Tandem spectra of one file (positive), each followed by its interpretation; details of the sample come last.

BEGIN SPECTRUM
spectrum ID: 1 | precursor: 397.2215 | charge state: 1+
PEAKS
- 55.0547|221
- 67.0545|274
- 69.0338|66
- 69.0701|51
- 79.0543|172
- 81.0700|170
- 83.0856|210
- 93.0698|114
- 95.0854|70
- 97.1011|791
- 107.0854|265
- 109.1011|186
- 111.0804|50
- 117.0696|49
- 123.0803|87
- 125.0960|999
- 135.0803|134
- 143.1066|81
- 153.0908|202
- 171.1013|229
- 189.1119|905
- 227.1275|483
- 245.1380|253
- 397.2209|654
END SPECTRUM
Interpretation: Tentative composition C21H33O7+. Another ion of the same compound would help confirm this. Elutes at 326 s.
Assigned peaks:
55.0547 = C4H7+
67.0545 = C5H7+
69.0338 = C4H5O+
69.0701 = C5H9+
79.0543 = C6H7+
81.0700 = C6H9+
83.0856 = C6H11+
93.0698 = C7H9+
95.0854 = C7H11+
97.1011 = C7H13+
107.0854 = C8H11+
109.1011 = C8H13+
111.0804 = C7H11O+
117.0696 = C9H9+
123.0803 = C8H11O+
135.0803 = C9H11O+
143.1066 = C8H15O2+
153.0908 = C9H13O2+
171.1013 = C9H15O3+
189.1119 = C9H17O4+
227.1275 = C12H19O4+
245.1380 = C12H21O5+
397.2209 = C21H33O7+ (precursor)

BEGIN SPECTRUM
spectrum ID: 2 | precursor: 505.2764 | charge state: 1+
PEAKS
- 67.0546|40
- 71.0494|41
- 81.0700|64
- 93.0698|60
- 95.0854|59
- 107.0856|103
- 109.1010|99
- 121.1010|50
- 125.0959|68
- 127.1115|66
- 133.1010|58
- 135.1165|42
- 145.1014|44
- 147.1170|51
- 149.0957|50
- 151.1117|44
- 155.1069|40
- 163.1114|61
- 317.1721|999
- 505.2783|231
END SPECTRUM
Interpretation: C26H42NaO8+; most likely C26H42O8 as [M+Na]+. No structure assigned. Elutes at 331 s.
Assigned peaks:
67.0546 = C5H7+
71.0494 = C4H7O+
81.0700 = C6H9+
93.0698 = C7H9+
95.0854 = C7H11+
107.0856 = C8H11+
109.1010 = C8H13+
121.1010 = C9H13+
127.1115 = C8H15O+
133.1010 = C10H13+
135.1165 = C10H15+
145.1014 = C11H13+
147.1170 = C11H15+
149.0957 = C10H13O+
151.1117 = C10H15O+
155.1069 = C9H15O2+
163.1114 = C11H15O+
317.1721 = C17H26NaO4+
505.2783 = C26H42NaO8+ (precursor)

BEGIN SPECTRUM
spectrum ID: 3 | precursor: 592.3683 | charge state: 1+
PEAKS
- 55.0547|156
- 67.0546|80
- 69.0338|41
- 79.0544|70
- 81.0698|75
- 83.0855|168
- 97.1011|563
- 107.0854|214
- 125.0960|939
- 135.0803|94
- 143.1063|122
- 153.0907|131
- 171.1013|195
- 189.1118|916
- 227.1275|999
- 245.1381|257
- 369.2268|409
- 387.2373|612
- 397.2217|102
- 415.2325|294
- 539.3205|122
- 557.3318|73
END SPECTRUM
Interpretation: C29H54NO11+; most likely C29H50O11 as [M+NH4]+. No structure assigned. Elutes at 332 s.
Assigned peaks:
55.0547 = C4H7+
67.0546 = C5H7+
69.0338 = C4H5O+
79.0544 = C6H7+
81.0698 = C6H9+
83.0855 = C6H11+
97.1011 = C7H13+
107.0854 = C8H11+
135.0803 = C9H11O+
143.1063 = C8H15O2+
153.0907 = C9H13O2+
171.1013 = C9H15O3+
189.1118 = C9H17O4+
227.1275 = C12H19O4+
245.1381 = C12H21O5+
369.2268 = C20H33O6+
387.2373 = C20H35O7+
415.2325 = C21H35O8+
539.3205 = C29H47O9+
557.3318 = C29H49O10+

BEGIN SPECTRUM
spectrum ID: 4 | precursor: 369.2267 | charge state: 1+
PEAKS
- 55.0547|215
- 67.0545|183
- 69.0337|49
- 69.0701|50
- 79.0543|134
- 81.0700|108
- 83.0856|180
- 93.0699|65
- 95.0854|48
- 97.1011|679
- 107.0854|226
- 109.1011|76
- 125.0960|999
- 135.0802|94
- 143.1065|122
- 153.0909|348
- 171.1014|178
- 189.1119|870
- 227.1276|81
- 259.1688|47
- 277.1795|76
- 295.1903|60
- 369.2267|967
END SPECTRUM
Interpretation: The ion is C20H33O6+. Elutes at 331 s.
Assigned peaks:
55.0547 = C4H7+
67.0545 = C5H7+
69.0337 = C4H5O+
69.0701 = C5H9+
79.0543 = C6H7+
81.0700 = C6H9+
83.0856 = C6H11+
93.0699 = C7H9+
95.0854 = C7H11+
97.1011 = C7H13+
107.0854 = C8H11+
109.1011 = C8H13+
135.0802 = C9H11O+
143.1065 = C8H15O2+
153.0909 = C9H13O2+
171.1014 = C9H15O3+
189.1119 = C9H17O4+
227.1276 = C12H19O4+
259.1688 = C17H23O2+
277.1795 = C17H25O3+
295.1903 = C17H27O4+
369.2267 = C20H33O6+ (precursor)

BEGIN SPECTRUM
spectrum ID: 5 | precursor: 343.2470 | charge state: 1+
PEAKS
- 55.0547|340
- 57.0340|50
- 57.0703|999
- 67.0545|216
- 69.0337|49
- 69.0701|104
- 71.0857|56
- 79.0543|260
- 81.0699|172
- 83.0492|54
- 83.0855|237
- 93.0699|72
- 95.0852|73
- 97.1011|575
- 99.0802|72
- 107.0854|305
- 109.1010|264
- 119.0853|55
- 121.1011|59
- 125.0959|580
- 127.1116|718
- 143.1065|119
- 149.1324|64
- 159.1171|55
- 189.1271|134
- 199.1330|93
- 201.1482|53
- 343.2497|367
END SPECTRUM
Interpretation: The ion is C19H35O5+. Elutes at 345 s.
Assigned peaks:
55.0547 = C4H7+
57.0340 = C3H5O+
57.0703 = C4H9+
67.0545 = C5H7+
69.0337 = C4H5O+
69.0701 = C5H9+
71.0857 = C5H11+
79.0543 = C6H7+
81.0699 = C6H9+
83.0492 = C5H7O+
83.0855 = C6H11+
93.0699 = C7H9+
95.0852 = C7H11+
97.1011 = C7H13+
99.0802 = C6H11O+
107.0854 = C8H11+
109.1010 = C8H13+
119.0853 = C9H11+
121.1011 = C9H13+
127.1116 = C8H15O+
143.1065 = C8H15O2+
149.1324 = C11H17+
159.1171 = C12H15+
199.1330 = C11H19O3+
201.1482 = C11H21O3+
343.2497 = C19H35O5+ (precursor)

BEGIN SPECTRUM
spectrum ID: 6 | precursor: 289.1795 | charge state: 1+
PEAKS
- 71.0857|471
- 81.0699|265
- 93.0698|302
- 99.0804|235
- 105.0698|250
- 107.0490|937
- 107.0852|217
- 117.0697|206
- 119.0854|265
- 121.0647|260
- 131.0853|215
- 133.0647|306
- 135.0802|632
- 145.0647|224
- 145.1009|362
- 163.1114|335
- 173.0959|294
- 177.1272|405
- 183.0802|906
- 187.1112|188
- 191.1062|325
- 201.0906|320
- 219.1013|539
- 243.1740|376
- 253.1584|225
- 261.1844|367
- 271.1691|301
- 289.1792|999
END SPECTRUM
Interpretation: The ion is C18H25O3+. Elutes at 344 s.
Assigned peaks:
71.0857 = C5H11+
81.0699 = C6H9+
93.0698 = C7H9+
99.0804 = C6H11O+
105.0698 = C8H9+
107.0490 = C7H7O+
107.0852 = C8H11+
117.0697 = C9H9+
119.0854 = C9H11+
121.0647 = C8H9O+
131.0853 = C10H11+
133.0647 = C9H9O+
135.0802 = C9H11O+
145.0647 = C10H9O+
145.1009 = C11H13+
163.1114 = C11H15O+
173.0959 = C12H13O+
177.1272 = C12H17O+
187.1112 = C13H15O+
191.1062 = C12H15O2+
201.0906 = C13H13O2+
219.1013 = C13H15O3+
243.1740 = C17H23O+
253.1584 = C18H21O+
261.1844 = C17H25O2+
271.1691 = C18H23O2+
289.1792 = C18H25O3+ (precursor)

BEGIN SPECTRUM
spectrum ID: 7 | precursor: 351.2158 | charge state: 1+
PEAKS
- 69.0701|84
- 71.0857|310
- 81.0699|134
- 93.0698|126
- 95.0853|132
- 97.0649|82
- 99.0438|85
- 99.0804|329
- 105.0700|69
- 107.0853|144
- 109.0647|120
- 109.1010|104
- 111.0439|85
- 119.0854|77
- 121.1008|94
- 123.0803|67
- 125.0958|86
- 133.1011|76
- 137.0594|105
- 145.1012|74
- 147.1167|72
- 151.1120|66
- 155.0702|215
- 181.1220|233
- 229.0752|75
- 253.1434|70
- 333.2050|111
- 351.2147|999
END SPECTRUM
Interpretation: Tentative composition C20H31O5+. Elutes at 343 s.
Assigned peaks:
69.0701 = C5H9+
71.0857 = C5H11+
81.0699 = C6H9+
93.0698 = C7H9+
95.0853 = C7H11+
97.0649 = C6H9O+
99.0438 = C5H7O2+
99.0804 = C6H11O+
105.0700 = C8H9+
107.0853 = C8H11+
109.0647 = C7H9O+
109.1010 = C8H13+
111.0439 = C6H7O2+
119.0854 = C9H11+
121.1008 = C9H13+
123.0803 = C8H11O+
133.1011 = C10H13+
137.0594 = C8H9O2+
145.1012 = C11H13+
147.1167 = C11H15+
151.1120 = C10H15O+
155.0702 = C8H11O3+
181.1220 = C11H17O2+
253.1434 = C14H21O4+
333.2050 = C20H29O4+
351.2147 = C20H31O5+ (precursor)

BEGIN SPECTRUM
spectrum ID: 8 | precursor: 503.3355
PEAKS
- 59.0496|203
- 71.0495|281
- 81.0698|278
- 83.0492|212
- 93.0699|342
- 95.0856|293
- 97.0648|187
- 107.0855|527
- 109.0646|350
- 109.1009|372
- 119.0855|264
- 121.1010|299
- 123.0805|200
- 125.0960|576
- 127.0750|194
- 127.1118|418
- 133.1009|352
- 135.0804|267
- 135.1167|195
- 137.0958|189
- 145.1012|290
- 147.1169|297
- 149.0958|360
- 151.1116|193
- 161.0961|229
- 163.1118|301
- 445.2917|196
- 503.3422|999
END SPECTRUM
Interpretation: Unassigned. Elutes at 327 s.

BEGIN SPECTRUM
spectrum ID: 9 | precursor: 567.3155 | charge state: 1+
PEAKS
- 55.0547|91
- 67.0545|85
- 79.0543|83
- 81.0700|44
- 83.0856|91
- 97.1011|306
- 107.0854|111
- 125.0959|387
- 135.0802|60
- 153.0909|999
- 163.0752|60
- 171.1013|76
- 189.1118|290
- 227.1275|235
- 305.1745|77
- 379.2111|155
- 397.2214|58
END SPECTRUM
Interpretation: Tentative composition C30H47O10+. Another ion of the same compound would help confirm this. Elutes at 336 s.
Assigned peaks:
55.0547 = C4H7+
67.0545 = C5H7+
79.0543 = C6H7+
81.0700 = C6H9+
83.0856 = C6H11+
97.1011 = C7H13+
107.0854 = C8H11+
135.0802 = C9H11O+
153.0909 = C9H13O2+
163.0752 = C10H11O2+
171.1013 = C9H15O3+
189.1118 = C9H17O4+
227.1275 = C12H19O4+
305.1745 = C18H25O4+
379.2111 = C21H31O6+
397.2214 = C21H33O7+

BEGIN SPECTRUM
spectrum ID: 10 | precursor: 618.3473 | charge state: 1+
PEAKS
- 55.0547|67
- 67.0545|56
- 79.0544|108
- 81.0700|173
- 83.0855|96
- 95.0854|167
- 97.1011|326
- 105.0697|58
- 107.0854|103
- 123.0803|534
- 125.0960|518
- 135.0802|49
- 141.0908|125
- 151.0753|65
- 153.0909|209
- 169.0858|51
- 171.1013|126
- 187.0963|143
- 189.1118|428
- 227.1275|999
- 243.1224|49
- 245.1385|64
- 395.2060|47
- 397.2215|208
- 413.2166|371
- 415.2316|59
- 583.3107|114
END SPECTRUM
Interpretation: The ion is C30H52NO12+. Another ion of the same compound would help confirm this. Elutes at 329 s.
Assigned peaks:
55.0547 = C4H7+
67.0545 = C5H7+
79.0544 = C6H7+
81.0700 = C6H9+
83.0855 = C6H11+
95.0854 = C7H11+
97.1011 = C7H13+
105.0697 = C8H9+
107.0854 = C8H11+
123.0803 = C8H11O+
135.0802 = C9H11O+
141.0908 = C8H13O2+
151.0753 = C9H11O2+
153.0909 = C9H13O2+
169.0858 = C9H13O3+
171.1013 = C9H15O3+
187.0963 = C9H15O4+
189.1118 = C9H17O4+
227.1275 = C12H19O4+
243.1224 = C12H19O5+
245.1385 = C12H21O5+
395.2060 = C21H31O7+
397.2215 = C21H33O7+
413.2166 = C21H33O8+
415.2316 = C21H35O8+
583.3107 = C30H47O11+

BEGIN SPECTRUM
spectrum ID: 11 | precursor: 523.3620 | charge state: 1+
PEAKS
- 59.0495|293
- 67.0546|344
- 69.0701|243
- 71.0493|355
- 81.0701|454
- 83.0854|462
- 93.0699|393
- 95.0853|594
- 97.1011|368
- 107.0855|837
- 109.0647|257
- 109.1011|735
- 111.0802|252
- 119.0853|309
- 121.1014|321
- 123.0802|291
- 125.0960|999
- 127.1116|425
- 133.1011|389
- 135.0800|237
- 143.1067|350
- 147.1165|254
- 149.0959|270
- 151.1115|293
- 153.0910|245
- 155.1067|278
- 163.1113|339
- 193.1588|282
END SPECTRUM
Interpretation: Tentative composition C30H51O7+. Elutes at 339 s.
Assigned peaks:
59.0495 = C3H7O+
67.0546 = C5H7+
69.0701 = C5H9+
71.0493 = C4H7O+
81.0701 = C6H9+
83.0854 = C6H11+
93.0699 = C7H9+
95.0853 = C7H11+
97.1011 = C7H13+
107.0855 = C8H11+
109.0647 = C7H9O+
109.1011 = C8H13+
111.0802 = C7H11O+
119.0853 = C9H11+
121.1014 = C9H13+
123.0802 = C8H11O+
127.1116 = C8H15O+
133.1011 = C10H13+
135.0800 = C9H11O+
143.1067 = C8H15O2+
147.1165 = C11H15+
149.0959 = C10H13O+
151.1115 = C10H15O+
153.0910 = C9H13O2+
155.1067 = C9H15O2+
163.1113 = C11H15O+
193.1588 = C13H21O+

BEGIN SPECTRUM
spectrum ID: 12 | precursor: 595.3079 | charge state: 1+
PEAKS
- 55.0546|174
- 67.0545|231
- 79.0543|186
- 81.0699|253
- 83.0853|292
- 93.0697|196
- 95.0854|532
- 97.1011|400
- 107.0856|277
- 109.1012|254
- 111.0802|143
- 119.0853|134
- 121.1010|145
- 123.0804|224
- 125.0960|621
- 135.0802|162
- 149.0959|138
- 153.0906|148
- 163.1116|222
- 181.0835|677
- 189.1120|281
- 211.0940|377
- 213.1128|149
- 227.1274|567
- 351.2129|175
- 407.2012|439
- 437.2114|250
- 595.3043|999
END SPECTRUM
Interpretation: Formula only (level 4): ion C23H47F3N4O8P+; adduct uncertain. Elutes at 338 s.
Assigned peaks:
55.0546 = C4H7+
67.0545 = C5H7+
81.0699 = C6H9+
83.0853 = C6H11+
93.0697 = C7H9+
95.0854 = C7H11+
97.1011 = C7H13+
109.1012 = C8H13+
119.0853 = C9H11+
121.1010 = C9H13+
123.0804 = C8H11O+
149.0959 = C10H13O+
163.1116 = C11H15O+
181.0835 = C8H12F3O+
189.1120 = C9H17O4+
211.0940 = C9H14F3O2+
407.2012 = C16H34F2O7P+
595.3043 = C23H47F3N4O8P+ (precursor)

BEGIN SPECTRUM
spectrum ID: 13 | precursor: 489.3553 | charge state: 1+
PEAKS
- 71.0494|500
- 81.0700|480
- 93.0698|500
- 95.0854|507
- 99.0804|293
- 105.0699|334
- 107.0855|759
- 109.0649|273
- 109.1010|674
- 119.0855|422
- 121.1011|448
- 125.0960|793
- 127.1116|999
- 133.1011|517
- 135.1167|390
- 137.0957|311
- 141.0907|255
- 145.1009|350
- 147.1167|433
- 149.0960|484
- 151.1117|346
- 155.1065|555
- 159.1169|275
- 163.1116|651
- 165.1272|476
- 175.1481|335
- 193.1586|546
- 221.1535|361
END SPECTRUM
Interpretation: The ion is C30H49O5+. Elutes at 337 s.
Assigned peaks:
71.0494 = C4H7O+
81.0700 = C6H9+
93.0698 = C7H9+
95.0854 = C7H11+
99.0804 = C6H11O+
105.0699 = C8H9+
107.0855 = C8H11+
109.0649 = C7H9O+
109.1010 = C8H13+
119.0855 = C9H11+
121.1011 = C9H13+
127.1116 = C8H15O+
133.1011 = C10H13+
135.1167 = C10H15+
137.0957 = C9H13O+
141.0907 = C8H13O2+
145.1009 = C11H13+
147.1167 = C11H15+
149.0960 = C10H13O+
151.1117 = C10H15O+
155.1065 = C9H15O2+
159.1169 = C12H15+
163.1116 = C11H15O+
165.1272 = C11H17O+
175.1481 = C13H19+
193.1586 = C13H21O+
221.1535 = C14H21O2+

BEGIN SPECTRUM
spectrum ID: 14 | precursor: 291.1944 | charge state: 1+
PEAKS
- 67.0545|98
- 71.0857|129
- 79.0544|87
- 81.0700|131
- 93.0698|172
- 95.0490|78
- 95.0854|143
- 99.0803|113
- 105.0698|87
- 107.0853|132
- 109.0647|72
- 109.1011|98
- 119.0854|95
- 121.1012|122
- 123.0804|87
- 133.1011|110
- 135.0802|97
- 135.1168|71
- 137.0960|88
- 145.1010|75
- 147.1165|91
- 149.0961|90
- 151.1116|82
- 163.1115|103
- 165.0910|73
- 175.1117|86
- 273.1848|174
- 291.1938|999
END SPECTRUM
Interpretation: Level 3: related to FA 18:3;O, with -H4 (-4.0313 Da). (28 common, 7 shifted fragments) So [M+H]+ of C18H26O3. Most simply four fewer hydrogens (two more double bonds or rings), position undetermined. The formula is firmer than the structure. Elutes at 327 s.
Assigned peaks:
67.0545 = C5H7+
71.0857 = C5H11+
79.0544 = C6H7+
81.0700 = C6H9+
93.0698 = C7H9+
95.0490 = C6H7O+
95.0854 = C7H11+
99.0803 = C6H11O+
105.0698 = C8H9+
107.0853 = C8H11+
109.0647 = C7H9O+
109.1011 = C8H13+
119.0854 = C9H11+
121.1012 = C9H13+
123.0804 = C8H11O+
133.1011 = C10H13+
135.1168 = C10H15+
137.0960 = C9H13O+
145.1010 = C11H13+
147.1165 = C11H15+
149.0961 = C10H13O+
151.1116 = C10H15O+
163.1115 = C11H15O+
175.1117 = C12H15O+
273.1848 = C18H25O2+
291.1938 = C18H27O3+ (precursor)

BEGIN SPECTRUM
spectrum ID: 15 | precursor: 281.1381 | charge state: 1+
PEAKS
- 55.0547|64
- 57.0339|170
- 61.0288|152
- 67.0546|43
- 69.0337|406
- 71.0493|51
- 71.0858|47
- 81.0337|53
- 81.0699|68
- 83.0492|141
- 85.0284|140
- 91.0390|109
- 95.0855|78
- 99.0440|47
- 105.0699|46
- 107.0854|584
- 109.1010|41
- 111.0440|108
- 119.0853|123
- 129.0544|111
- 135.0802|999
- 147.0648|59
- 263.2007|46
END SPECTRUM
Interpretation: The ion is C15H21O5+. Elutes at 335 s.
Structure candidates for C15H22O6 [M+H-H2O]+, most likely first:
Cc1ccc(C2OC(CO)C(O)C(C(O)CO)O2)cc1C, p=27%
Cc1ccc(C2OCC(O)C(C(O)C(O)CO)O2)cc1C, p=9%
Cc1ccc(C2OCC(O)C(C(O)C(O)CO)O2)c(C)c1, p=7%
something else, p=57%
Assigned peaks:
55.0547 = C4H7+
57.0339 = C3H5O+
61.0288 = C2H5O2+
67.0546 = C5H7+
69.0337 = C4H5O+
71.0493 = C4H7O+
71.0858 = C5H11+
81.0337 = C5H5O+
81.0699 = C6H9+
83.0492 = C5H7O+
85.0284 = C4H5O2+
91.0390 = C3H7O3+
95.0855 = C7H11+
99.0440 = C5H7O2+
105.0699 = C8H9+
107.0854 = C8H11+
109.1010 = C8H13+
111.0440 = C6H7O2+
119.0853 = C9H11+
129.0544 = C6H9O3+
135.0802 = C9H11O+
147.0648 = C6H11O4+

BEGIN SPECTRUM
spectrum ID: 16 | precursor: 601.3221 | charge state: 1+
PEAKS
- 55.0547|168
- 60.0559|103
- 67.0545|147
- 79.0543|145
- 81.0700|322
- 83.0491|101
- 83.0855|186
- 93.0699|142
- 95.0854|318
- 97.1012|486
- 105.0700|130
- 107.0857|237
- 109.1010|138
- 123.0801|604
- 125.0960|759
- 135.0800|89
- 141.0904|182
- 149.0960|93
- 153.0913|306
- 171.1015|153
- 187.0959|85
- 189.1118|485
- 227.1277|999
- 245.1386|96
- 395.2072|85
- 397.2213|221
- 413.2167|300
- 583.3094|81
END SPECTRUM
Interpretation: C30H49O12+; most likely C30H48O12 as [M+H]+. No structure assigned. Elutes at 331 s.
Assigned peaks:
55.0547 = C4H7+
67.0545 = C5H7+
79.0543 = C6H7+
81.0700 = C6H9+
83.0491 = C5H7O+
83.0855 = C6H11+
93.0699 = C7H9+
95.0854 = C7H11+
97.1012 = C7H13+
105.0700 = C8H9+
107.0857 = C8H11+
109.1010 = C8H13+
123.0801 = C8H11O+
135.0800 = C9H11O+
141.0904 = C8H13O2+
149.0960 = C10H13O+
153.0913 = C9H13O2+
171.1015 = C9H15O3+
187.0959 = C9H15O4+
189.1118 = C9H17O4+
227.1277 = C12H19O4+
245.1386 = C12H21O5+
395.2072 = C21H31O7+
397.2213 = C21H33O7+
413.2167 = C21H33O8+
583.3094 = C30H47O11+

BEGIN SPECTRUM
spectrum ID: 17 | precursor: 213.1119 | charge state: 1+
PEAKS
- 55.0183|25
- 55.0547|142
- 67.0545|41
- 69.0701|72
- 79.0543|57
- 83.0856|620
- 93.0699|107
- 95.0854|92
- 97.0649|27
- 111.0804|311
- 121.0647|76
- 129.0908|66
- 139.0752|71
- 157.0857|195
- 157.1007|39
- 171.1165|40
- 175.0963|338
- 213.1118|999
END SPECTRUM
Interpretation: The ion is C11H17O4+. Elutes at 326 s.
Assigned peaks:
55.0183 = C3H3O+
55.0547 = C4H7+
67.0545 = C5H7+
69.0701 = C5H9+
79.0543 = C6H7+
83.0856 = C6H11+
93.0699 = C7H9+
95.0854 = C7H11+
97.0649 = C6H9O+
111.0804 = C7H11O+
121.0647 = C8H9O+
129.0908 = C7H13O2+
139.0752 = C8H11O2+
157.0857 = C8H13O3+
175.0963 = C8H15O4+
213.1118 = C11H17O4+ (precursor)

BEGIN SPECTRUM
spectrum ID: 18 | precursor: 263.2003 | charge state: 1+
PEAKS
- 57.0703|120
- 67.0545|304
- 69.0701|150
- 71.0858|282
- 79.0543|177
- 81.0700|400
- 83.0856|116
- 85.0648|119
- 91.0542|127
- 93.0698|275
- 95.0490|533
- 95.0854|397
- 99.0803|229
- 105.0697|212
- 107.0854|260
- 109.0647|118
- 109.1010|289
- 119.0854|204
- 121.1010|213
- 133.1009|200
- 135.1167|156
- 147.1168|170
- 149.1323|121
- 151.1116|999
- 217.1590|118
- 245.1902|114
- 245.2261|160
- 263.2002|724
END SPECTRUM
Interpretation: The ion is C17H27O2+. Elutes at 340 s.
Assigned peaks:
57.0703 = C4H9+
67.0545 = C5H7+
69.0701 = C5H9+
71.0858 = C5H11+
79.0543 = C6H7+
81.0700 = C6H9+
83.0856 = C6H11+
85.0648 = C5H9O+
91.0542 = C7H7+
93.0698 = C7H9+
95.0490 = C6H7O+
95.0854 = C7H11+
99.0803 = C6H11O+
105.0697 = C8H9+
107.0854 = C8H11+
109.0647 = C7H9O+
109.1010 = C8H13+
119.0854 = C9H11+
121.1010 = C9H13+
133.1009 = C10H13+
135.1167 = C10H15+
147.1168 = C11H15+
149.1323 = C11H17+
151.1116 = C10H15O+
217.1590 = C15H21O+
245.1902 = C17H25O+
263.2002 = C17H27O2+ (precursor)

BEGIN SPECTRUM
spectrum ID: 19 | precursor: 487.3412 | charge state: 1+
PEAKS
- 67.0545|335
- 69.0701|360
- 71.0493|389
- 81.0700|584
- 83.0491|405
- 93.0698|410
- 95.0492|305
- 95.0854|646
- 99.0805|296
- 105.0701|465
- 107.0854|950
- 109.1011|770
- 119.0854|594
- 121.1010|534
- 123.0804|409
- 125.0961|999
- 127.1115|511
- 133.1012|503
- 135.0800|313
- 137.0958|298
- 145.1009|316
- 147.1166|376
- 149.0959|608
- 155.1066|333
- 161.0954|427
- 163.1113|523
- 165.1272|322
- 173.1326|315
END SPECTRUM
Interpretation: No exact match. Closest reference: Cucurbitacin IIb, CC(C)(O)CCC(=O)C(C)(O)C1C(O)CC2(C)C3CC=C4C(CC(O)C(O)C4(C)C)C3(C)C(=O)CC12C ([M+H-2H2O]+ 485.3262), shifted by +2.0157 (+H2). 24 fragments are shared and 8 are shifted. Ion formula C30H47O5+. The formula is firmer than the structure. Elutes at 342 s.
Assigned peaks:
67.0545 = C5H7+
69.0701 = C5H9+
71.0493 = C4H7O+
81.0700 = C6H9+
83.0491 = C5H7O+
93.0698 = C7H9+
95.0492 = C6H7O+
95.0854 = C7H11+
99.0805 = C6H11O+
105.0701 = C8H9+
107.0854 = C8H11+
109.1011 = C8H13+
119.0854 = C9H11+
121.1010 = C9H13+
123.0804 = C8H11O+
133.1012 = C10H13+
135.0800 = C9H11O+
137.0958 = C9H13O+
145.1009 = C11H13+
147.1166 = C11H15+
149.0959 = C10H13O+
161.0954 = C11H13O+
163.1113 = C11H15O+
165.1272 = C11H17O+
173.1326 = C13H17+

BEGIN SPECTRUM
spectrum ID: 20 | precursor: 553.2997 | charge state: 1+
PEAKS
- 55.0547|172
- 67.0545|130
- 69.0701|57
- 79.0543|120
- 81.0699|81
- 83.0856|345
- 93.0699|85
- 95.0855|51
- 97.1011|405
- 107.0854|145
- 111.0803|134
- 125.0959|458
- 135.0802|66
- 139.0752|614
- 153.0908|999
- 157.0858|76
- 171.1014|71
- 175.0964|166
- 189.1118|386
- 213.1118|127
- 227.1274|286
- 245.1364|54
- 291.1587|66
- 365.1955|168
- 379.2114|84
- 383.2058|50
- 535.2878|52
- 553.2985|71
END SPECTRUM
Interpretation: Tentative composition C29H45O10+. Another ion of the same compound would help confirm this. Elutes at 325 s.
Assigned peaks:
55.0547 = C4H7+
67.0545 = C5H7+
69.0701 = C5H9+
79.0543 = C6H7+
81.0699 = C6H9+
83.0856 = C6H11+
93.0699 = C7H9+
95.0855 = C7H11+
97.1011 = C7H13+
107.0854 = C8H11+
111.0803 = C7H11O+
135.0802 = C9H11O+
139.0752 = C8H11O2+
153.0908 = C9H13O2+
157.0858 = C8H13O3+
171.1014 = C9H15O3+
175.0964 = C8H15O4+
189.1118 = C9H17O4+
213.1118 = C11H17O4+
227.1274 = C12H19O4+
291.1587 = C17H23O4+
365.1955 = C20H29O6+
379.2114 = C21H31O6+
383.2058 = C20H31O7+
553.2985 = C29H45O10+ (precursor)

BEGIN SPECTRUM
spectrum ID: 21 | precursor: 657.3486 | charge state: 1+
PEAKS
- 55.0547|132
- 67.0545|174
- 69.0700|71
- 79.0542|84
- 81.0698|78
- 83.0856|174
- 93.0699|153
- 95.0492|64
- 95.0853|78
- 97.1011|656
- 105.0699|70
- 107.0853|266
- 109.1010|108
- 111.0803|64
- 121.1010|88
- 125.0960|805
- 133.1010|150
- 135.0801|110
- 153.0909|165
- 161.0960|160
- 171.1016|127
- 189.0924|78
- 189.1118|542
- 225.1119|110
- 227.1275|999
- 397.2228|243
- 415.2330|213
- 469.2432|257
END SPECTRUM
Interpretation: C33H53O13+; most likely C33H52O13 as [M+H]+. No structure assigned. Likely class: Carboxylic acids and derivatives. Elutes at 347 s.
Assigned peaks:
55.0547 = C4H7+
67.0545 = C5H7+
69.0700 = C5H9+
79.0542 = C6H7+
81.0698 = C6H9+
83.0856 = C6H11+
93.0699 = C7H9+
95.0492 = C6H7O+
95.0853 = C7H11+
97.1011 = C7H13+
105.0699 = C8H9+
107.0853 = C8H11+
109.1010 = C8H13+
111.0803 = C7H11O+
121.1010 = C9H13+
133.1010 = C10H13+
135.0801 = C9H11O+
153.0909 = C9H13O2+
161.0960 = C11H13O+
171.1016 = C9H15O3+
189.1118 = C9H17O4+
225.1119 = C12H17O4+
227.1275 = C12H19O4+
397.2228 = C21H33O7+
415.2330 = C21H35O8+
469.2432 = C24H37O9+

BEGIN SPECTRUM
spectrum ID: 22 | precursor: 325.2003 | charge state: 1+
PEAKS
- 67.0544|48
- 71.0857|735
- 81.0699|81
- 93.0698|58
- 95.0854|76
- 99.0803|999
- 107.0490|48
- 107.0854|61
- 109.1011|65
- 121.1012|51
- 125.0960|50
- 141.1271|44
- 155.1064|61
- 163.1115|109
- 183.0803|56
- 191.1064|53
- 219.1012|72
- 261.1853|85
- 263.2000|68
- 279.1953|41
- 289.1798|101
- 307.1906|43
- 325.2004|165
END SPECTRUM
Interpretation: The ion is C18H29O5+. Elutes at 343 s.
Assigned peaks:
67.0544 = C5H7+
71.0857 = C5H11+
81.0699 = C6H9+
93.0698 = C7H9+
95.0854 = C7H11+
99.0803 = C6H11O+
107.0490 = C7H7O+
107.0854 = C8H11+
109.1011 = C8H13+
121.1012 = C9H13+
141.1271 = C9H17O+
155.1064 = C9H15O2+
163.1115 = C11H15O+
191.1064 = C12H15O2+
261.1853 = C17H25O2+
263.2000 = C17H27O2+
279.1953 = C17H27O3+
289.1798 = C18H25O3+
307.1906 = C18H27O4+
325.2004 = C18H29O5+ (precursor)

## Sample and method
Source given for the study: environmental samples
Instrument: Q Exactive
Method: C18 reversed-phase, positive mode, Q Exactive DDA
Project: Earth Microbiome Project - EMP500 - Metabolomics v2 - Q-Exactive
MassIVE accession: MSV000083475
